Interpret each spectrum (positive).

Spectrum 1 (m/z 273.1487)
Masse 81.0702, Int. 21 [C6H9+]; Masse 93.0701, Int. 24 [C7H9+]; Masse 105.0700, Int. 28 [C8H9+]; Masse 107.0857, Int. 22 [C8H11+]; Masse 119.0860, Int. 19 [C9H11+]; Masse 131.0858, Int. 35 [C10H11+]; Masse 133.1016, Int. 20; Masse 143.0859, Int. 30 [C11H11+]; Masse 145.1015, Int. 26; Masse 157.1012, Int. 34 [C12H13+]; Masse 159.0806, Int. 21 [C11H11O+]; Masse 159.1169, Int. 21 [C12H15+]; Masse 171.1171, Int. 27 [C13H15+]; Masse 185.0963, Int. 19 [C13H13O+ (loss of C4H8O2)]; Masse 185.1327, Int. 29 [C14H17+ (loss of C3H4O3)]; Masse 195.1174, Int. 19 [C15H15+ (loss of C2H6O3)]; Masse 199.1484, Int. 20 [C15H19+ (loss of C2H2O3)]; Masse 209.1333, Int. 32 [C16H17+ (loss of CH2O2 + H2O)]; Masse 213.1281, Int. 31 [C15H17O+ (loss of C2H4O2)]; Masse 227.1435, Int. 58 [C16H19O+ (loss of CH2O2)]; Masse 255.1382, Int. 60 [C17H19O2+ (loss of H2O)]; Masse 273.1505, Int. 100 [precursor]
Interpretation: The ion is C17H21O3+. Confidence 0.99. tR 5.8 min.

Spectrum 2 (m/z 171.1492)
Masse 89.0711, Int. 3; Masse 91.0543, Int. 3; Masse 93.0700, Int. 3; Masse 95.0856, Int. 4 [C7H11+ (loss of C2H8N2O)]; Masse 100.1121, Int. 2; Masse 109.1013, Int. 21 [C8H13+ (loss of CH6N2O)]; Masse 111.0806, Int. 2; Masse 111.1170, Int. 3; Masse 119.0857, Int. 5; Masse 125.0963, Int. 1; Masse 126.1279, Int. 1; Masse 136.1122, Int. 4; Masse 137.0962, Int. 7; Masse 154.1228, Int. 100 [C9H16NO+ (loss of NH3)]; Masse 171.1493, Int. 16 [precursor]
Interpretation: Likely formula C9H18N2O ([M+H]+, ion C9H19N2O+). Confidence 0.73. tR 5.9 min.
Possible structures for C9H18N2O [M+H]+ (probability): 2-[1-(aminomethyl)cyclohexyl]acetamide, NCC1(CC(N)=O)CCCCC1, p=0.18; 7-(3-aminopropyl)azepan-2-one, NCCCC1CCCCC(=O)N1, p=0.03; other, p=0.79

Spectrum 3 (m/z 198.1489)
Masse 79.0545, Int. 15 [C6H7+]; Masse 81.0701, Int. 16 [C6H9+]; Masse 83.0858, Int. 9 [C6H11+]; Masse 86.0603, Int. 6 [C4H8NO+]; Masse 93.0700, Int. 27 [C7H9+]; Masse 95.0856, Int. 15 [C7H11+]; Masse 97.0650, Int. 21 [C6H9O+]; Masse 100.0758, Int. 11 [C5H10NO+ (loss of C6H10O)]; Masse 107.0856, Int. 31 [C8H11+ (loss of C3H9NO2)]; Masse 109.1013, Int. 9 [C8H13+ (loss of C3H7NO2)]; Masse 111.0806, Int. 10 [C7H11O+ (loss of C4H9NO)]; Masse 111.1170, Int. 10 [C8H15+ (loss of C3H5NO2)]; Masse 114.0916, Int. 9 [C6H12NO+ (loss of C5H8O)]; Masse 121.1013, Int. 9; Masse 135.1169, Int. 87 [C10H15+ (loss of CH5NO2)]; Masse 145.1013, Int. 9; Masse 152.1436, Int. 75 [C10H18N+ (loss of CH2O2)]; Masse 153.1276, Int. 33 [C10H17O+ (loss of CH3NO)]; Masse 163.1120, Int. 11 [C11H15O+ (loss of H2O + NH3)]; Masse 170.1541, Int. 16 [C10H20NO+ (loss of CO)]; Masse 180.1384, Int. 24 [C11H18NO+ (loss of H2O)]; Masse 198.1490, Int. 100 [precursor]
Interpretation: The ion is C11H20NO2+. Confidence 1.00. tR 5.9 min.

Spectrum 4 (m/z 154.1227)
Masse 79.0545, Int. 3; Masse 81.0701, Int. 5 [C6H9+ (loss of C3H7NO)]; Masse 84.0445, Int. 2; Masse 86.0603, Int. 3; Masse 91.0543, Int. 15 [C7H7+ (loss of C2H9NO)]; Masse 93.0700, Int. 21 [C7H9+ (loss of C2H7NO)]; Masse 95.0492, Int. 5 [C6H7O+ (loss of C3H9N)]; Masse 95.0857, Int. 95 [C7H11+ (loss of C2H5NO)]; Masse 96.0811, Int. 2; Masse 98.0602, Int. 5 [C5H8NO+ (loss of C4H8)]; Masse 100.0758, Int. 5 [C5H10NO+ (loss of C4H6)]; Masse 108.0810, Int. 2; Masse 109.1014, Int. 50 [C8H13+ (loss of CH3NO)]; Masse 110.0968, Int. 2; Masse 111.0807, Int. 2; Masse 112.0759, Int. 4 [C6H10NO+ (loss of C3H6)]; Masse 112.1122, Int. 10 [C7H14N+ (loss of C2H2O)]; Masse 119.0857, Int. 23 [C9H11+ (loss of H2O + NH3)]; Masse 134.0966, Int. 2; Masse 136.1123, Int. 7 [C9H14N+ (loss of H2O)]; Masse 137.0963, Int. 39 [C9H13O+ (loss of NH3)]; Masse 154.1228, Int. 100 [precursor]
Interpretation: The ion is C9H16NO+. Confidence 1.00. tR 5.9 min.

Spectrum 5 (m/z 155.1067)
Masse 79.0545, Int. 4 [C6H7+ (loss of C3H8O2)]; Masse 81.0701, Int. 39 [C6H9+ (loss of C3H6O2)]; Masse 83.0857, Int. 16 [C6H11+ (loss of C3H4O2)]; Masse 85.0650, Int. 7 [C5H9O+ (loss of C4H6O)]; Masse 91.0543, Int. 14 [C7H7+ (loss of C2H8O2)]; Masse 93.0700, Int. 7 [C7H9+ (loss of C2H6O2)]; Masse 95.0492, Int. 3; Masse 95.0856, Int. 13 [C7H11+ (loss of C2H4O2)]; Masse 96.0889, Int. 4; Masse 97.0649, Int. 2; Masse 99.0442, Int. 5 [C5H7O2+ (loss of C4H8)]; Masse 107.0856, Int. 6 [C8H11+ (loss of CH4O2)]; Masse 109.0650, Int. 2; Masse 109.1013, Int. 100 [C8H13+ (loss of CH2O2)]; Masse 110.1046, Int. 2; Masse 111.0805, Int. 9 [C7H11O+ (loss of C2H4O)]; Masse 119.0857, Int. 5 [C9H11+ (loss of 2 H2O)]; Masse 120.0891, Int. 1; Masse 137.0962, Int. 4 [C9H13O+ (loss of H2O)]; Masse 138.0996, Int. 2; Masse 155.1066, Int. 7 [precursor]
Interpretation: The ion is C9H15O2+. Confidence 1.00. tR 5.9 min.

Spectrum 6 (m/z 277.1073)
Masse 93.0700, Int. 3; Masse 95.0493, Int. 4; Masse 121.0285, Int. 100 [C7H5O2+]; Masse 121.0648, Int. 8 [C8H9O+]; Masse 123.0442, Int. 18 [C7H7O2+]; Masse 135.0806, Int. 13 [C9H11O+]; Masse 161.0965, Int. 5 [C11H13O+]; Masse 171.0807, Int. 8 [C12H11O+]; Masse 171.1168, Int. 4 [C13H15+]; Masse 173.0965, Int. 5 [C12H13O+]; Masse 183.0654, Int. 12 [C9H11O4+ (loss of C6H6O)]; Masse 189.0909, Int. 16 [C12H13O2+ (loss of C3H4O3)]; Masse 205.0975, Int. 22; Masse 213.0910, Int. 7 [C14H13O2+ (loss of CH2O2 + H2O)]; Masse 214.1226, Int. 5; Masse 215.1069, Int. 4; Masse 217.0862, Int. 32 [C13H13O3+ (loss of C2H4O2)]; Masse 217.1227, Int. 4; Masse 231.1018, Int. 19 [C14H15O3+ (loss of CH2O2)]; Masse 231.1364, Int. 5; Masse 259.0972, Int. 24 [C15H15O4+ (loss of H2O)]; Masse 259.1373, Int. 5
Interpretation: Likely formula C15H16O5 ([M+H]+, ion C15H17O5+). Confidence 0.90. tR 5.9 min.

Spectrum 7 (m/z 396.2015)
Masse 255.1383, Int. 17 [C17H19O2+]; Masse 269.1539, Int. 20 [C18H21O2+]; Masse 271.1696, Int. 13 [C18H23O2+]; Masse 273.1489, Int. 13 [C17H21O3+]; Masse 287.1282, Int. 13 [C17H19O4+]; Masse 287.1642, Int. 17 [C18H23O3+]; Masse 297.1487, Int. 30 [C19H21O3+ (loss of CH9NO4)]; Masse 299.1642, Int. 12 [C19H23O3+ (loss of CH7NO4)]; Masse 301.1436, Int. 19 [C18H21O4+ (loss of C2H9NO3)]; Masse 315.1231, Int. 15 [C18H19O5+ (loss of C2H11NO2)]; Masse 315.1595, Int. 58 [C19H23O4+ (loss of CH7NO3)]; Masse 319.1547, Int. 15 [C18H23O5+ (loss of C2H7NO2)]; Masse 325.1438, Int. 21 [C20H21O4+ (loss of H9NO3)]; Masse 333.1332, Int. 20 [C18H21O6+ (loss of C2H9NO)]; Masse 333.1702, Int. 36 [C19H25O5+ (loss of CH5NO2)]; Masse 343.1544, Int. 65 [C20H23O5+ (loss of 2 H2O + NH3)]; Masse 343.1913, Int. 14; Masse 361.1271, Int. 28; Masse 361.1652, Int. 100 [C20H25O6+ (loss of H2O + NH3)]; Masse 379.1369, Int. 27; Masse 379.1761, Int. 81 [C20H27O7+ (loss of NH3)]; Masse 396.2045, Int. 28 [precursor]
Interpretation: Likely formula C20H26O7 ([M+NH4]+, ion C20H30NO7+). Confidence 0.98. tR 5.9 min.

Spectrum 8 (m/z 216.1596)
Masse 79.0544, Int. 3; Masse 81.0701, Int. 5 [C6H9+]; Masse 85.0650, Int. 3; Masse 93.0700, Int. 9 [C7H9+]; Masse 95.0857, Int. 7 [C7H11+]; Masse 97.0649, Int. 12 [C6H9O+]; Masse 107.0856, Int. 12 [C8H11+]; Masse 109.1013, Int. 3; Masse 111.0807, Int. 3; Masse 121.1013, Int. 11; Masse 123.0806, Int. 14 [C8H11O+ (loss of C3H11NO2)]; Masse 135.1169, Int. 39 [C10H15+ (loss of CH7NO3)]; Masse 141.0911, Int. 40 [C8H13O2+ (loss of C3H9NO)]; Masse 145.1013, Int. 5; Masse 152.1436, Int. 22 [C10H18N+ (loss of CH2O2 + H2O)]; Masse 153.1276, Int. 21 [C10H17O+ (loss of CH5NO2)]; Masse 163.1119, Int. 20 [C11H15O+ (loss of 2 H2O + NH3)]; Masse 170.1541, Int. 11 [C10H20NO+ (loss of CH2O2)]; Masse 180.1384, Int. 12 [C11H18NO+ (loss of 2 H2O)]; Masse 181.1225, Int. 52 [C11H17O2+ (loss of H2O + NH3)]; Masse 198.1490, Int. 100 [C11H20NO2+ (loss of H2O)]; Masse 199.1331, Int. 14 [C11H19O3+ (loss of NH3)]
Interpretation: Likely formula C11H21NO3 ([M+H]+, ion C11H22NO3+). Confidence 0.97. tR 5.9 min.
Possible structures for C11H21NO3 [M+H]+ (probability): 11-amino-11-oxoundecanoic acid, NC(=O)CCCCCCCCCC(=O)O (in silico), p=0.19; 11-amino-2-oxoundecanoic acid, NCCCCCCCCCC(=O)C(=O)O, p=0.03; other, p=0.78

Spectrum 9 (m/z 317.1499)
Masse 93.0699, Int. 2; Masse 106.0653, Int. 3; Masse 122.0601, Int. 2; Masse 132.0809, Int. 4 [C9H10N+]; Masse 134.0601, Int. 5 [C8H8NO+]; Masse 135.0680, Int. 3; Masse 136.0759, Int. 23 [C8H10NO+]; Masse 148.0758, Int. 79 [C9H10NO+]; Masse 149.0838, Int. 3; Masse 166.0865, Int. 81 [C9H12NO2+]; Masse 174.0915, Int. 14 [C11H12NO+]; Masse 176.0708, Int. 7 [C10H10NO2+]; Masse 177.0787, Int. 2; Masse 194.0813, Int. 100 [C10H12NO3+]; Masse 212.1070, Int. 2; Masse 220.0971, Int. 2; Masse 229.1344, Int. 11 [C14H17N2O+ (loss of C3H4O3)]; Masse 257.1296, Int. 5 [C15H17N2O2+ (loss of C2H4O2)]; Masse 271.1445, Int. 23 [C16H19N2O2+ (loss of CH2O2)]; Masse 271.1696, Int. 2; Masse 289.1544, Int. 4; Masse 299.1385, Int. 14 [C17H19N2O3+ (loss of H2O)]
Interpretation: Likely formula C17H20N2O4 ([M+H]+, ion C17H21N2O4+). Confidence 0.85. tR 5.9 min.
Possible structures for C17H20N2O4 [M+H]+ (probability): Cc1c(C=O)[nH]c(Cc2[nH]c(C=O)c(C)c2CCC(=O)O)c1C (in silico), p=0.13; Cc1c(C=O)[nH]c(Cc2[nH]c(C=O)c(CCC(=O)O)c2C)c1C (in silico), p=0.03; other, p=0.84

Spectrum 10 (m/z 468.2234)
Masse 107.0855, Int. 29 [C8H11+]; Masse 109.0649, Int. 20 [C7H9O+]; Masse 155.0706, Int. 33 [C8H11O3+]; Masse 173.0809, Int. 30 [C8H13O4+]; Masse 217.1074, Int. 30 [C10H17O5+]; Masse 323.1649, Int. 21 [C21H23O3+]; Masse 325.1802, Int. 20 [C21H25O3+]; Masse 327.1594, Int. 20 [C20H23O4+]; Masse 341.1755, Int. 27 [C21H25O4+]; Masse 351.1591, Int. 23 [C22H23O4+]; Masse 355.1545, Int. 22 [C21H23O5+]; Masse 369.1700, Int. 53 [C22H25O5+ (loss of CH9NO4)]; Masse 373.1635, Int. 23; Masse 387.1824, Int. 52; Masse 397.1595, Int. 38; Masse 397.2099, Int. 20 [C20H31NO7+•]; Masse 405.1946, Int. 35; Masse 415.1728, Int. 79; Masse 415.2177, Int. 22; Masse 433.1873, Int. 100 [C23H29O8+ (loss of H2O + NH3)]; Masse 451.2017, Int. 50; Masse 468.2197, Int. 21 [precursor]
Interpretation: The ion is C23H34NO9+. Confidence 1.00. tR 6.0 min.

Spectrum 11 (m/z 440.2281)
Masse 285.1492, Int. 25; Masse 295.1699, Int. 28 [C20H23O2+]; Masse 299.1648, Int. 24 [C19H23O3+]; Masse 313.1436, Int. 31 [C19H21O4+]; Masse 313.1806, Int. 34 [C20H25O3+]; Masse 323.1646, Int. 27 [C21H23O3+]; Masse 327.1595, Int. 30 [C20H23O4+]; Masse 331.1546, Int. 29 [C19H23O5+]; Masse 341.1383, Int. 32 [C20H21O5+ (loss of C2H13NO3)]; Masse 341.1757, Int. 61 [C21H25O4+ (loss of CH9NO4)]; Masse 345.1700, Int. 23 [C20H25O5+ (loss of C2H9NO3)]; Masse 359.1487, Int. 55 [C20H23O6+ (loss of C2H11NO2)]; Masse 359.1865, Int. 58 [C21H27O5+ (loss of CH7NO3)]; Masse 369.1699, Int. 44 [C22H25O5+ (loss of H9NO3)]; Masse 377.1595, Int. 56 [C20H25O7+ (loss of C2H9NO)]; Masse 377.1983, Int. 24; Masse 387.1422, Int. 42; Masse 387.1808, Int. 91 [C22H27O6+ (loss of 2 H2O + NH3)]; Masse 405.1537, Int. 89; Masse 405.1920, Int. 100 [C22H29O7+ (loss of H2O + NH3)]; Masse 423.1553, Int. 58; Masse 423.2059, Int. 38
Interpretation: Likely formula C22H30O8 ([M+NH4]+, ion C22H34NO8+). Confidence 0.91. tR 6.0 min.

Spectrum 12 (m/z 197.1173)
Masse 79.0545, Int. 4; Masse 81.0701, Int. 5 [C6H9+]; Masse 91.0543, Int. 8 [C7H7+]; Masse 93.0700, Int. 8 [C7H9+]; Masse 95.0493, Int. 5 [C6H7O+]; Masse 95.0856, Int. 21 [C7H11+]; Masse 99.0441, Int. 8 [C5H7O2+ (loss of C6H10O)]; Masse 105.0700, Int. 22 [C8H9+ (loss of C3H8O3)]; Masse 107.0856, Int. 5 [C8H11+ (loss of C3H6O3)]; Masse 109.0650, Int. 5 [C7H9O+ (loss of C4H8O2)]; Masse 109.1013, Int. 6 [C8H13+ (loss of C3H4O3)]; Masse 119.0857, Int. 17 [C9H11+ (loss of C2H6O3)]; Masse 121.0649, Int. 17 [C8H9O+ (loss of C3H8O2)]; Masse 123.0805, Int. 100 [C8H11O+ (loss of C3H6O2)]; Masse 129.0700, Int. 5 [C10H9+ (loss of CH8O3)]; Masse 133.1013, Int. 6; Masse 137.0962, Int. 13 [C9H13O+ (loss of C2H4O2)]; Masse 147.0806, Int. 56 [C10H11O+ (loss of CH6O2)]; Masse 151.1119, Int. 8 [C10H15O+ (loss of CH2O2)]; Masse 165.0912, Int. 87 [C10H13O2+ (loss of CH4O)]; Masse 179.1068, Int. 12 [C11H15O2+ (loss of H2O)]; Masse 197.1172, Int. 8 [precursor]
Interpretation: The ion is C11H17O3+. Confidence 1.00. tR 6.0 min.

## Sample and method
Source given for the study: environmental samples
Instrument: Q Exactive
Study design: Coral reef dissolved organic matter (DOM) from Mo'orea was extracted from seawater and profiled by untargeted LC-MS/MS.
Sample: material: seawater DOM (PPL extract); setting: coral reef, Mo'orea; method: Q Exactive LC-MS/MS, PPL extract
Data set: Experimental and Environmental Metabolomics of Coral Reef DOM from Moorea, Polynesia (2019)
